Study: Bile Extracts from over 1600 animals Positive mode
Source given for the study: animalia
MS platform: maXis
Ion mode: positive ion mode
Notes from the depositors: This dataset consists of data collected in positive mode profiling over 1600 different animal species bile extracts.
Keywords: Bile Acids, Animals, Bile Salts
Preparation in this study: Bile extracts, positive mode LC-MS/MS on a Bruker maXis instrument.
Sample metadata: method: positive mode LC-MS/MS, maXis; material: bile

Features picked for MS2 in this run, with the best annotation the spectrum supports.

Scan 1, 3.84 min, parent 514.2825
vs (over 60%) at m/z 126.0240, 208.0642 [C7H14NO4S+], 335.2352 [C24H31O+], 353.2455 [C24H33O2+].
s (25 to 60%) at m/z 211.1500 [C13H23S+], 336.2388, 460.2482.
m (5 to 25%) at m/z 213.1657 [C13H25S+], 253.1577 [C18H21O+], 478.2600 [C26H40NO5S+ (2 H2O lost)].
Annotation: Composition C26H44NO7S+; not identified further.

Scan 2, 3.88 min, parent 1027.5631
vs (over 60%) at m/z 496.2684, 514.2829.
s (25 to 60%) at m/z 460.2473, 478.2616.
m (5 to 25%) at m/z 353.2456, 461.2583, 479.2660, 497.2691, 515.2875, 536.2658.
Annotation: Composition C52H87N2O14S2+; not identified further.

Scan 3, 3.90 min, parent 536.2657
vs (over 60%) at m/z 148.0056 [C4H6NO3S+].
m (5 to 25%) at m/z 126.0267, 208.0674, 411.2492 [C24H36NaO4+], 429.2461 [C24H38NaO3S+], 482.2277, 500.2466, 501.2484, 518.2513 [C26H41NNaO6S+ (H2O lost)], 534.2466.
Annotation: Likely formula C26H43NO7S ([M+Na]+, ion C26H43NNaO7S+).

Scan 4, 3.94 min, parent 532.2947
vs (over 60%) at m/z 208.0642 [C7H14NO4S+].
s (25 to 60%) at m/z 126.0241, 335.2348 [C24H31O+].
m (5 to 25%) at m/z 209.1260, 211.1468 [C16H19+], 227.1444, 253.1597, 337.2516 [C24H33O+], 460.2480, 462.2617.
Annotation: Likely formula C26H45NO8S ([M+H]+, ion C26H46NO8S+).

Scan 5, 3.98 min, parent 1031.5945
vs (over 60%) at m/z 462.2654.
s (25 to 60%) at m/z 463.2697, 498.2867.
m (5 to 25%) at m/z 208.0649 [C7H14NO4S+], 337.2513, 338.2549, 464.2658, 480.2748, 499.2899, 516.2964.
Annotation: Composition C52H91N2O14S2+; not identified further.

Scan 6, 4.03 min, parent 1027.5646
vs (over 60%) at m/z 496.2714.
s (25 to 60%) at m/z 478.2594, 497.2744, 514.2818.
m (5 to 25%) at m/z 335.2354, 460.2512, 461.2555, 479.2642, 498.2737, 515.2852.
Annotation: Composition C52H87N2O14S2+; not identified further.

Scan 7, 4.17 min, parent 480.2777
vs (over 60%) at m/z 126.0239, 208.0643 [C7H14NO4S+].
s (25 to 60%) at m/z 337.2526.
m (5 to 25%) at m/z 209.1378 [C9H21O5+], 211.1472 [C16H19+], 213.1633 [C16H21+], 227.1457 [C13H23OS+], 227.1762, 338.2542, 462.2588.
Annotation: [M+H-2H2O]+ of C26H45NO7S: Taurocholic acid, CC(CCC(=O)NCCS(=O)(=O)O)C1CCC2C3C(O)CC4CC(O)CCC4(C)C3CC(O)C12C, or an isomer much like it.
Possible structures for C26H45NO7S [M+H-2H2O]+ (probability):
CC(CCC(=O)NCCS(=O)(=O)O)C1C(O)CC2C3C(O)CC4CC(O)CCC4(C)C3CCC21C 0.30
CC(CCC(=O)NCCS(=O)(=O)O)C1CCC2C3(O)CCC4CC(O)CCC4(C)C3CC(O)C12C 0.18
Taurocholic acid, CC(CCC(=O)NCCS(=O)(=O)O)C1CCC2C3C(O)CC4CC(O)CCC4(C)C3CC(O)C12C 0.06
CC(CCC(=O)NCCS(=O)(=O)O)C1CCC2(O)C3C(O)CC4CC(O)CCC4(C)C3CCC12C 0.04
something else 0.42

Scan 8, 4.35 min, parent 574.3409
vs (over 60%) at m/z 253.1949 [C19H25+], 502.2962 [C29H44NO4S+ (H8O4 lost)], 520.3030.
s (25 to 60%) at m/z 126.0248, 208.0645, 213.1623 [C16H21+], 236.0551 [C11H10NO5+], 321.2557, 337.2470, 462.2682.
Annotation: C29H51NO8S, [M+H]+: C1CC(C(C)CCC(O)C(C)C(=O)NCCS(=O)(=O)O)C2(C)C(O)CC3C(C(O)CC4CC(O)CCC43C)C12 or an isomer (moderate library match).

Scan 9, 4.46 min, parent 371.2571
vs (over 60%) at m/z 145.1023 [C11H13+], 159.1175 [C12H15+], 253.1934 [C19H25+], 271.2044 [C19H27O+].
s (25 to 60%) at m/z 107.0897, 147.1186, 197.1333 [C15H17+], 211.1497 [C16H19+], 254.2008, 353.2462 [C24H33O2+ (H2O lost)].
Annotation: Composition C24H35O3+; not identified further.

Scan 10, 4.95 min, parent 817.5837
vs (over 60%) at m/z 355.2612 [C24H35O2+], 373.2729 [C24H37O3+].
s (25 to 60%) at m/z 356.2651.
m (5 to 25%) at m/z 255.2110 [C19H27+], 337.2512 [C24H33O+], 374.2762.
w (up to 5%) at m/z 213.1663, 357.2676, 375.2831.
Annotation: Composition C48H81O10+; not identified further.

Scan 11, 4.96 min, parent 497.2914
vs (over 60%) at m/z 381.3162 [C24H45OS+].
s (25 to 60%) at m/z 145.1044 [C8H17S+], 213.1635 [C16H21+], 399.3257 [C27H43O2+ (H2O4S lost)].
m (5 to 25%) at m/z 161.1342 [C9H21S+], 199.1495, 215.1794 [C16H23+], 253.1991 [C16H29S+], 363.3064 [C24H43S+], 382.3149.
Annotation: Composition C27H45O6S+; not identified further.

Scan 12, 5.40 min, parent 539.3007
vs (over 60%) at m/z 441.3322 [C27H46NaO3+ (H2O4S lost)].
s (25 to 60%) at m/z 442.3341.
m (5 to 25%) at m/z 459.3411 [C27H48NaO4+ (SO3 lost)], 460.3452.
w (up to 5%) at m/z 443.3345.
Annotation: Likely formula C27H48O7S ([M+Na]+, ion C27H48NaO7S+).

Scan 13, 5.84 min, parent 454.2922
vs (over 60%) at m/z 313.2718 [C19H37O3+].
m (5 to 25%) at m/z 282.2796 [C18H36NO+], 314.2736.
w (up to 5%) at m/z 98.9877, 155.0127, 239.2362, 283.2817.
Annotation: lysophosphatidylethanolamine; LPE 16:0; C21H44NO7P; [M+H]+.

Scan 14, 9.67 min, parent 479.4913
vs (over 60%) at m/z 186.2210 [C12H28N+], 268.2980 [C18H38N+], 479.4911 [C31H63N2O+ precursor].
m (5 to 25%) at m/z 187.2285, 269.3029.
w (up to 5%) at m/z 97.1044, 111.1198, 229.2277 [C13H29N2O+], 423.4357, 476.3981.
Annotation: Likely formula C31H62N2O ([M+H]+, ion C31H63N2O+).
Possible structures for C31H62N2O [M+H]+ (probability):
CCCCCCCCC=CCCCCCCCCNC(=O)NCCCCCCCCCCCC (in silico) 0.18
something else 0.82
